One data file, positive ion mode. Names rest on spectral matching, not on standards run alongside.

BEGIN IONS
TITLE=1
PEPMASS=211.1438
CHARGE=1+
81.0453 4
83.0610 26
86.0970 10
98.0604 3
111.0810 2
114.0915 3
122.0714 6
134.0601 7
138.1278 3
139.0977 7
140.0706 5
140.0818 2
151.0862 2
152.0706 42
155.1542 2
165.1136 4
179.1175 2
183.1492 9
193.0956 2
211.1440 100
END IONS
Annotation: C11H19N2O2+; most likely C11H18N2O2 as [M+H]+. No structure assigned. Class: Carboxylic acids and derivatives. Retention 0.8 min.
Ranked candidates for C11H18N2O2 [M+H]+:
Cyclo(proline-leucine), CC(C)CC1NC(=O)C2CCCN2C1=O (35%)
something else (65%)
Peaks:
m/z 81.0453 C4H5N2+
m/z 83.0610 C4H7N2+
m/z 86.0970 C5H12N+
m/z 98.0604 C5H8NO+
m/z 114.0915 C6H12NO+ (C5H7NO lost)
m/z 134.0601 C8H8NO+ (C3H11NO lost)
m/z 138.1278 C9H16N+ (C2H3NO2 lost)
m/z 140.0706 C7H10NO2+ (C4H9N lost)
m/z 151.0862 C8H11N2O+ (C3H8O lost)
m/z 152.0706 C8H10NO2+ (C3H9N lost)
m/z 155.1542 C9H19N2+ (C2O2 lost)
m/z 183.1492 C10H19N2O+ (CO lost)
m/z 211.1440 precursor

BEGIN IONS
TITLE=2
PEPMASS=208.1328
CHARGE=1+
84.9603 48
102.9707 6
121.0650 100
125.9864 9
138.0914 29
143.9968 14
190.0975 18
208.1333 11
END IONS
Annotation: The ion is C12H18NO2+. Class: Phenols. Retention 0.9 min.
Peaks:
m/z 121.0650 C8H9O+ (C4H9NO lost)
m/z 138.0914 C8H12NO+ (C4H6O lost)
m/z 208.1333 precursor

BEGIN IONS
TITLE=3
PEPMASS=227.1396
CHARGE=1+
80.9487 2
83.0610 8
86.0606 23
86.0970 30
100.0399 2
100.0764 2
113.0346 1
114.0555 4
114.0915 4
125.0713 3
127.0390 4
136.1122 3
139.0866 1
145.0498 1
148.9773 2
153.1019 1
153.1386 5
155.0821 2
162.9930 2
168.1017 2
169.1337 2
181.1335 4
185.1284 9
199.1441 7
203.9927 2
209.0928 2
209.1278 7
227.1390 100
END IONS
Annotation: C11H19N2O3+; most likely C11H18N2O3 as [M+H]+. No structure assigned. Class: Carboxylic acids and derivatives. Retention 0.9 min.
Peaks:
m/z 83.0610 C4H7N2+
m/z 86.0606 C4H8NO+
m/z 86.0970 C5H12N+
m/z 100.0399 C4H6NO2+
m/z 100.0764 C5H10NO+
m/z 113.0346 C4H5N2O2+
m/z 114.0555 C5H8NO2+
m/z 114.0915 C6H12NO+
m/z 125.0713 C6H9N2O+
m/z 127.0390 C6H7O3+
m/z 136.1122 C9H14N+ (C2H5NO3 lost)
m/z 139.0866 C7H11N2O+ (C4H8O2 lost)
m/z 153.1019 C8H13N2O+ (C3H6O2 lost)
m/z 153.1386 C9H17N2+ (C2H2O3 lost)
m/z 155.0821 C7H11N2O2+ (C4H8O lost)
m/z 168.1017 C9H14NO2+ (C2H5NO lost)
m/z 169.1337 C9H17N2O+ (C2H2O2 lost)
m/z 181.1335 C10H17N2O+ (CH2O2 lost)
m/z 185.1284 C9H17N2O2+ (C2H2O lost)
m/z 199.1441 C10H19N2O2+ (CO lost)
m/z 209.1278 C11H17N2O2+ (H2O lost)
m/z 227.1390 precursor

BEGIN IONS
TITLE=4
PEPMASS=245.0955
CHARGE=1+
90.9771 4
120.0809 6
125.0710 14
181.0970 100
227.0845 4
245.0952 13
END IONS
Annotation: C10H17N2O3S+; most likely C10H16N2O3S as [M+H]+. No structure assigned. Class: Carboxylic acids and derivatives. Retention 1.2 min.
Ranked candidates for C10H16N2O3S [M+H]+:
Cyclo(L-Pro-OMet), C[S+]([O-])CCC1NC(=O)C2CCCN2C1=O (24%)
something else (76%)
Peaks:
m/z 120.0809 C8H10N+
m/z 125.0710 C6H9N2O+
m/z 181.0970 C9H13N2O2+ (CH4OS lost)
m/z 245.0952 precursor

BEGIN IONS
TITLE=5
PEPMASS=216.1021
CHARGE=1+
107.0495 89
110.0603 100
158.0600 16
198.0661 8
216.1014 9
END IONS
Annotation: C13H14NO2+; most likely C13H13NO2 as [M+H]+. No structure assigned. Retention 1.4 min.
Peaks:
m/z 107.0495 C7H7O+
m/z 110.0603 C6H8NO+
m/z 158.0600 C10H8NO+ (C3H6O lost)
m/z 216.1014 precursor

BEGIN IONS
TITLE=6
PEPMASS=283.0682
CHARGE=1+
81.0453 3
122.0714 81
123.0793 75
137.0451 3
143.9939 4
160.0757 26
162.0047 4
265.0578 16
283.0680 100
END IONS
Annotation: C11H15N4OS2+; most likely C11H14N4OS2 as [M+H]+. No structure assigned. Retention 1.5 min.
Ranked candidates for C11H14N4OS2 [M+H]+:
Cc1ncc(Cn2c(C)c(CO)sc2=S)c(N)n1 (in silico) (23%)
something else (77%)
Peaks:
m/z 122.0714 C6H8N3+
m/z 123.0793 C6H9N3+•
m/z 143.9939 C5H6NS2+
m/z 160.0757 C10H10NO+
m/z 162.0047 C5H8NOS2+
m/z 265.0578 C11H13N4S2+ (H2O lost)
m/z 283.0680 precursor

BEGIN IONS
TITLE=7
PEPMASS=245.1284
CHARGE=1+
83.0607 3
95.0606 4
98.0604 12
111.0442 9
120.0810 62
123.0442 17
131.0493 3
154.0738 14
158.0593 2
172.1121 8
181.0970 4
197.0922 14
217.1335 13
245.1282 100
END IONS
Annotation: The ion is C14H17N2O2+. Class: Carboxylic acids and derivatives. Retention 1.8 min.
Peaks:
m/z 83.0607 C4H7N2+
m/z 95.0606 C5H7N2+
m/z 98.0604 C5H8NO+
m/z 111.0442 C6H7O2+
m/z 120.0810 C8H10N+
m/z 123.0442 C7H7O2+
m/z 131.0493 C9H7O+
m/z 154.0738 C7H10N2O2+•
m/z 172.1121 C12H14N+ (C2H3NO2 lost)
m/z 181.0970 C9H13N2O2+ (C5H4 lost)
m/z 217.1335 C13H17N2O+ (CO lost)
m/z 245.1282 precursor

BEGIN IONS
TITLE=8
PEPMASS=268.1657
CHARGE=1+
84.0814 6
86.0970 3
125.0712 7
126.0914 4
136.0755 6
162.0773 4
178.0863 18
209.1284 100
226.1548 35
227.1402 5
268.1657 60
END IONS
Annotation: C13H22N3O3+; most likely C13H21N3O3 as [M+H]+. No structure assigned. Class: Carboxylic acids and derivatives. Retention 2.3 min.
Ranked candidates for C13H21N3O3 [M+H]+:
CC(=O)NCCCCC1NC(=O)C2CCCN2C1=O (in silico) (21%)
something else (79%)
Peaks:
m/z 84.0814 C5H10N+
m/z 125.0712 C6H9N2O+
m/z 126.0914 C7H12NO+
m/z 136.0755 C8H10NO+
m/z 178.0863 C10H12NO2+ (C3H10N2O lost)
m/z 209.1284 C11H17N2O2+ (C2H5NO lost)
m/z 226.1548 C11H20N3O2+ (C2H2O lost)
m/z 227.1402 C11H19N2O3+ (C2H3N lost)
m/z 268.1657 precursor

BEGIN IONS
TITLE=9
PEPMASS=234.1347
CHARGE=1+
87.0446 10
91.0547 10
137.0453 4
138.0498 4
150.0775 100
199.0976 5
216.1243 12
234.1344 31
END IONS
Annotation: C11H16N5O+; most likely C11H15N5O as [M+H]+. No structure assigned. Class: Imidazopyrimidines. Retention 2.4 min.
Ranked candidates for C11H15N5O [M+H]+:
2-methyl-4-[(9-methylpurin-6-yl)amino]but-2-en-1-ol, CC(=CCNc1ncnc2c1ncn2C)CO (30%)
2-methyl-4-[(7-methylpurin-6-yl)amino]but-2-en-1-ol, CC(=CCNc1ncnc2ncn(C)c12)CO (4%)
CC(=CCNc1ncn(C)c2ncnc1-2)CO (in silico) (4%)
CC(=CCN(C)c1ncnc2nc[nH]c12)CO (in silico) (3%)
something else (59%)
Peaks:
m/z 91.0547 C7H7+
m/z 137.0453 C5H5N4O+ (C6H11N lost)
m/z 150.0775 C6H8N5+ (C5H8O lost)
m/z 199.0976 C11H11N4+ (H2O + NH3 lost)
m/z 216.1243 C11H14N5+ (H2O lost)
m/z 234.1344 precursor

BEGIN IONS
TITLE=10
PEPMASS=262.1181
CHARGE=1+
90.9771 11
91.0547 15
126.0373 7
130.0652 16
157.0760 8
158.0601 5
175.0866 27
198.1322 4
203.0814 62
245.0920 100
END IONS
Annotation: The ion is C13H16N3O3+. Retention 2.4 min.
Peaks:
m/z 91.0547 C7H7+
m/z 130.0652 C9H8N+
m/z 157.0760 C10H9N2+
m/z 158.0601 C10H8NO+
m/z 175.0866 C10H11N2O+ (C3H5NO2 lost)
m/z 203.0814 C11H11N2O2+ (C2H5NO lost)
m/z 245.0920 C13H13N2O3+ (NH3 lost)

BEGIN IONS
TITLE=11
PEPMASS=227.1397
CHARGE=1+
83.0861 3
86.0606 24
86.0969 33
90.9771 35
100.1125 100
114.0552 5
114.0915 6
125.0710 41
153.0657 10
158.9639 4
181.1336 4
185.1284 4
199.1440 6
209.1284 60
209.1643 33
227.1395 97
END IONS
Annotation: C11H19N2O3+; most likely C11H18N2O3 as [M+H]+. No structure assigned. Class: Carboxylic acids and derivatives. Retention 2.5 min.
Peaks:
m/z 86.0606 C4H8NO+
m/z 86.0969 C5H12N+
m/z 100.1125 C6H14N+
m/z 114.0552 C5H8NO2+
m/z 114.0915 C6H12NO+
m/z 125.0710 C6H9N2O+
m/z 153.0657 C7H9N2O2+ (C4H10O lost)
m/z 199.1440 C10H19N2O2+ (CO lost)
m/z 209.1284 C11H17N2O2+ (H2O lost)
m/z 227.1395 precursor

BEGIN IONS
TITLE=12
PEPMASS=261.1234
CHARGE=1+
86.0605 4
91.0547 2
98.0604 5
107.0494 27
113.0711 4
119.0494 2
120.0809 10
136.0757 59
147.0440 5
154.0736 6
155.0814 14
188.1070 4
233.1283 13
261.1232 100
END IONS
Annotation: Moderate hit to cyclo(tyrosyl-prolyl), c1cc(CC2N=C(O)C3CCCN3C2=O)ccc1O; C14H16N2O3 as [M+H]+. The formula is firmer than the structure. Compound class: Carboxylic acids and derivatives. Retention 2.7 min.
Peaks:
m/z 98.0604 C5H8NO+
m/z 107.0494 C7H7O+
m/z 113.0711 C5H9N2O+
m/z 119.0494 C8H7O+
m/z 136.0757 C8H10NO+
m/z 147.0440 C9H7O2+
m/z 154.0736 C7H10N2O2+•
m/z 155.0814 C7H11N2O2+
m/z 188.1070 C12H14NO+ (C2H3NO2 lost)
m/z 233.1283 C13H17N2O2+ (CO lost)
m/z 261.1232 precursor

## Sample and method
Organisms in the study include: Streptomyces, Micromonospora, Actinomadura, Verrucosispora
Acquired on: Q Exactive
Method: Q Exactive, C18, positive mode
Strain: PTE-031
Medium: medium A1
Time: 7 days
Extract: ethyl acetate
Material: bacterial culture crude extract
Dataset: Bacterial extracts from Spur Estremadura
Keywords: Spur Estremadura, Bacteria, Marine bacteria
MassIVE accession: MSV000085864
